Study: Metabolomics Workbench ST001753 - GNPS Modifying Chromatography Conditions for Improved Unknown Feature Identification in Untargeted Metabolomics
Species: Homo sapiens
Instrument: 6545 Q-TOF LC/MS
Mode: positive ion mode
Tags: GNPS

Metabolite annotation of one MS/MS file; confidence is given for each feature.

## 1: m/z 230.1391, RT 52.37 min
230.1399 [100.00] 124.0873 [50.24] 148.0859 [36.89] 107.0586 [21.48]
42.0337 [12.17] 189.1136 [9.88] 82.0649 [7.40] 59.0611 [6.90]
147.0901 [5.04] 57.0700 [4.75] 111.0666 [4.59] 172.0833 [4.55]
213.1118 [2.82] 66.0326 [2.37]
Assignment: Composition C12H16N5+; not identified further.
Peak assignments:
- 42.0337 C2H4N+
- 57.0700 C4H9+
- 59.0611 C2H7N2+
- 66.0326 C4H4N+
- 82.0649 C5H8N+
- 111.0666 C4H7N4+
- 124.0873 C6H10N3+
- 148.0859 C8H10N3+
- 189.1136 C10H13N4+
- 213.1118 C12H13N4+
- 230.1399 C12H16N5+ (precursor)

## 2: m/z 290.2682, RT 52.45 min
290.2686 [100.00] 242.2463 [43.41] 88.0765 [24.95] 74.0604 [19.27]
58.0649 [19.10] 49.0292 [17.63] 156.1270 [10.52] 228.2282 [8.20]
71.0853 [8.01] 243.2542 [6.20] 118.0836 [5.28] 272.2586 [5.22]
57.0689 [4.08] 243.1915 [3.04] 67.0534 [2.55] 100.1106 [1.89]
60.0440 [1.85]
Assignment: Composition C16H36NO3+; not identified further. Class: Organonitrogen compounds.
Structure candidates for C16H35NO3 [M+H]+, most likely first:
- 0.52 N,N-bis(2-hydroxyethyl)dodecan-1-amine oxide, CCCCCCCCCCCC[N+]([O-])(CCO)CCO
- 0.48 something else
Peak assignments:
- 49.0292 CH5O2+
- 57.0689 C4H9+
- 58.0649 C3H8N+
- 60.0440 C2H6NO+
- 67.0534 C5H7+
- 71.0853 C5H11+
- 74.0604 C3H8NO+
- 88.0765 C4H10NO+
- 242.2463 C15H32NO+
- 272.2586 C16H34NO2+
- 290.2686 C16H36NO3+ (precursor)

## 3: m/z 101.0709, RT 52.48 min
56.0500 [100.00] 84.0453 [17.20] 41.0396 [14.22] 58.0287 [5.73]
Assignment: Composition C4H9N2O+; not identified further.
Peak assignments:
- 41.0396 C3H5+
- 56.0500 C3H6N+
- 58.0287 C2H4NO+
- 84.0453 C4H6NO+

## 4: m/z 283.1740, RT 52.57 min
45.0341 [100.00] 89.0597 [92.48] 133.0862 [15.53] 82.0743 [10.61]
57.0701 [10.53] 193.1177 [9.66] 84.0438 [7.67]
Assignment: Hexaethylene glycol, OCCOCCOCCOCCOCCOCCO; C12H26O7, [M+H]+. No standard was run. Class: Organooxygen compounds.
Structure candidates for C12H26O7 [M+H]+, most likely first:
- 0.93 Hexaethylene glycol, OCCOCCOCCOCCOCCOCCO
- 0.07 something else
Peak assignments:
- 45.0341 C2H5O+
- 57.0701 C4H9+
- 89.0597 C4H9O2+ (piece *CCOCCO)
- 133.0862 C6H13O3+ (piece *CCOCCOCCO)

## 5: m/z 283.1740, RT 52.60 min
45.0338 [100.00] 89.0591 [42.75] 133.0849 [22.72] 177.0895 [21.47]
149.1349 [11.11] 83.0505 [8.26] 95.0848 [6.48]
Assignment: Hexaethylene glycol, OCCOCCOCCOCCOCCOCCO; C12H26O7, [M+H]+. No standard was run.
Structure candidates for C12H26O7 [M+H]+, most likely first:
- 0.95 Hexaethylene glycol, OCCOCCOCCOCCOCCOCCO
- 0.05 something else
Peak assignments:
- 45.0338 C2H5O+
- 89.0591 C4H9O2+ (piece *CCOCCO)
- 95.0848 C7H11+
- 133.0849 C6H13O3+ (piece *CCOCCOCCO)

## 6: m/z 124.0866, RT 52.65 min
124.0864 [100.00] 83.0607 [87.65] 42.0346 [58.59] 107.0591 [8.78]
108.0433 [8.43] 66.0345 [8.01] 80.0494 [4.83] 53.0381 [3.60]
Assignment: Composition C6H10N3+; not identified further.
Peak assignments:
- 42.0346 C2H4N+
- 53.0381 C4H5+
- 66.0345 C4H4N+
- 80.0494 C5H6N+
- 83.0607 C4H7N2+
- 107.0591 C6H7N2+
- 124.0864 C6H10N3+ (precursor)

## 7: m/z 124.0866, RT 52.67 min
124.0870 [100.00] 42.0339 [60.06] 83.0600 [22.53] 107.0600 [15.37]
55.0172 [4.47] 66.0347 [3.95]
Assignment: Composition C6H10N3+; not identified further.
Peak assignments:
- 42.0339 C2H4N+
- 66.0347 C4H4N+
- 83.0600 C4H7N2+
- 107.0600 C6H7N2+
- 124.0870 C6H10N3+ (precursor)

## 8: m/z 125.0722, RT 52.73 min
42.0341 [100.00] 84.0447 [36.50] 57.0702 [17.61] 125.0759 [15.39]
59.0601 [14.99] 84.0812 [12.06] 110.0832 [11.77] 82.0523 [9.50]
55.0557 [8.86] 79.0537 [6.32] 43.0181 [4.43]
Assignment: Composition C6H9N2O+; not identified further.
Peak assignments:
- 42.0341 C2H4N+
- 43.0181 C2H3O+
- 57.0702 C4H9+
- 59.0601 C2H7N2+
- 84.0447 C4H6NO+

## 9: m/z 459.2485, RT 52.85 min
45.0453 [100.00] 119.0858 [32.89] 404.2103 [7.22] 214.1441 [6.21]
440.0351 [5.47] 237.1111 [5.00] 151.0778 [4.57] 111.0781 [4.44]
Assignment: Not annotated.

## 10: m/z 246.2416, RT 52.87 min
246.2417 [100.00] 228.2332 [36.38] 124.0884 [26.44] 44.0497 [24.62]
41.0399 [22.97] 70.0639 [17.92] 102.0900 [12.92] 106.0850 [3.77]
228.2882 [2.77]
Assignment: Composition C14H32NO2+; not identified further.
Peak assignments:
- 228.2332 C14H30NO+
- 246.2417 C14H32NO2+ (precursor)

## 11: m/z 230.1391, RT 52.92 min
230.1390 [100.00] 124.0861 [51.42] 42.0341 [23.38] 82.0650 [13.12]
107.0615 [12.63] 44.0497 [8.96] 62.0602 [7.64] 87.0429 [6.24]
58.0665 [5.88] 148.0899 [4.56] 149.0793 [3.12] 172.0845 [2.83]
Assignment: Composition C12H16N5+; not identified further.
Peak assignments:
- 42.0341 C2H4N+
- 44.0497 C2H6N+
- 82.0650 C5H8N+
- 124.0861 C6H10N3+
- 230.1390 C12H16N5+ (precursor)

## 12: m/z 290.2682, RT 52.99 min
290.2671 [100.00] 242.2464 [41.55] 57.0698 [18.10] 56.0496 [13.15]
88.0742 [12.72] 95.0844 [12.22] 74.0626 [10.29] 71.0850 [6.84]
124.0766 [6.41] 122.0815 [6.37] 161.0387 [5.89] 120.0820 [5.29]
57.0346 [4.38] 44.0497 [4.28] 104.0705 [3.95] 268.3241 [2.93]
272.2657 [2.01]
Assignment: Composition C16H36NO3+; not identified further.
Structure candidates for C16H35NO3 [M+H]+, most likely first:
- 0.52 N,N-bis(2-hydroxyethyl)dodecan-1-amine oxide, CCCCCCCCCCCC[N+]([O-])(CCO)CCO
- 0.48 something else
Peak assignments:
- 44.0497 C2H6N+
- 56.0496 C3H6N+
- 57.0698 C4H9+
- 71.0850 C5H11+
- 95.0844 C7H11+
- 104.0705 C4H10NO2+
- 122.0815 C4H12NO3+
- 242.2464 C15H32NO+
- 290.2671 C16H36NO3+ (precursor)

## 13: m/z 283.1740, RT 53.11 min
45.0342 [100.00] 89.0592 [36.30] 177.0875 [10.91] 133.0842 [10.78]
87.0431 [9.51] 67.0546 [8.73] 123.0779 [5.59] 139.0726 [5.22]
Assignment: Hexaethylene glycol, OCCOCCOCCOCCOCCOCCO; C12H26O7, [M+H]+. No standard was run. Class: Organooxygen compounds.
Structure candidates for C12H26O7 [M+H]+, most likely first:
- 0.94 Hexaethylene glycol, OCCOCCOCCOCCOCCOCCO
- 0.06 something else
Peak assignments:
- 45.0342 C2H5O+
- 67.0546 C5H7+
- 87.0431 C4H7O2+
- 89.0592 C4H9O2+ (piece *CCOCCO)

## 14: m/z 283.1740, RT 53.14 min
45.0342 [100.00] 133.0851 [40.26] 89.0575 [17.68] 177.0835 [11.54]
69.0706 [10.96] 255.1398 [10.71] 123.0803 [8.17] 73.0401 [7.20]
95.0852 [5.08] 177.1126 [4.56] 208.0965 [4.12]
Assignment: Hexaethylene glycol, OCCOCCOCCOCCOCCOCCO; C12H26O7, [M+H]+. No standard was run. Class: Organooxygen compounds.
Structure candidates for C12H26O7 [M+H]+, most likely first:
- 0.92 Hexaethylene glycol, OCCOCCOCCOCCOCCOCCO
- 0.08 something else
Peak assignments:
- 45.0342 C2H5O+
- 69.0706 C5H9+
- 95.0852 C7H11+
- 123.0803 C8H11O+
- 133.0851 C6H13O3+ (piece *CCOCCOCCO)
- 177.1126 C8H17O4+ (piece *CCOCCOCCOCCO)

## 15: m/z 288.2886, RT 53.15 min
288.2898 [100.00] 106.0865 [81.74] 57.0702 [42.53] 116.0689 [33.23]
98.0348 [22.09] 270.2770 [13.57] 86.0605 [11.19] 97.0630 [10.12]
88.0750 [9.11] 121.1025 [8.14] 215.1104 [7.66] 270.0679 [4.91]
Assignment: Composition C17H38NO2+; not identified further. Class: Fatty Acyls.
Peak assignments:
- 57.0702 C4H9+
- 270.2770 C17H36NO+
- 288.2898 C17H38NO2+ (precursor)

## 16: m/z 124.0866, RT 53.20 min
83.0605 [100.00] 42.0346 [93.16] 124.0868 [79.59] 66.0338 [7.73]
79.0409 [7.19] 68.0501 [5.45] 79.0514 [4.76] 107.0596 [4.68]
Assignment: Composition C6H10N3+; not identified further.
Peak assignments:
- 42.0346 C2H4N+
- 66.0338 C4H4N+
- 68.0501 C4H6N+
- 83.0605 C4H7N2+
- 107.0596 C6H7N2+
- 124.0868 C6H10N3+ (precursor)

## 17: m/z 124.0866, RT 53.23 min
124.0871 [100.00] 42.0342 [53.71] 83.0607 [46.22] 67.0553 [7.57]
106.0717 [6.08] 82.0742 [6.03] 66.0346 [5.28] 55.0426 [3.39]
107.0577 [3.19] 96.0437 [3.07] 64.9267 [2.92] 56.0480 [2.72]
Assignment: Composition C6H10N3+; not identified further.
Peak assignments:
- 42.0342 C2H4N+
- 66.0346 C4H4N+
- 83.0607 C4H7N2+
- 124.0871 C6H10N3+ (precursor)

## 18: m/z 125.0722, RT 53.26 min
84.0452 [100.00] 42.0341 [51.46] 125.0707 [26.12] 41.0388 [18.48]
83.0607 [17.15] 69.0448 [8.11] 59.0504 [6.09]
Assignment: Composition C6H9N2O+; not identified further.
Peak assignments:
- 41.0388 C3H5+
- 42.0341 C2H4N+
- 69.0448 C3H5N2+
- 83.0607 C4H7N2+
- 84.0452 C4H6NO+
- 125.0707 C6H9N2O+ (precursor)

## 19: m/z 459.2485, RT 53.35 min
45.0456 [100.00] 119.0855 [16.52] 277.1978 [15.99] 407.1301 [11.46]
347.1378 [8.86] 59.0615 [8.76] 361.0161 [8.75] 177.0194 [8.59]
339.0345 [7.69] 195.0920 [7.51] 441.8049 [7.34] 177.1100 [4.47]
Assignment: Unknown.

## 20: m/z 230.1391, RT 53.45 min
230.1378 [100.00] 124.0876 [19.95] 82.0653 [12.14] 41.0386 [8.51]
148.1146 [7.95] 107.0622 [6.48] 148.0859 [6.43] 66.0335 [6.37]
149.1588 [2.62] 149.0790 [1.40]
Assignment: Composition C12H16N5+; not identified further.
Peak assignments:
- 41.0386 C3H5+
- 66.0335 C4H4N+
- 82.0653 C5H8N+
- 124.0876 C6H10N3+
- 148.0859 C8H10N3+
- 230.1378 C12H16N5+ (precursor)
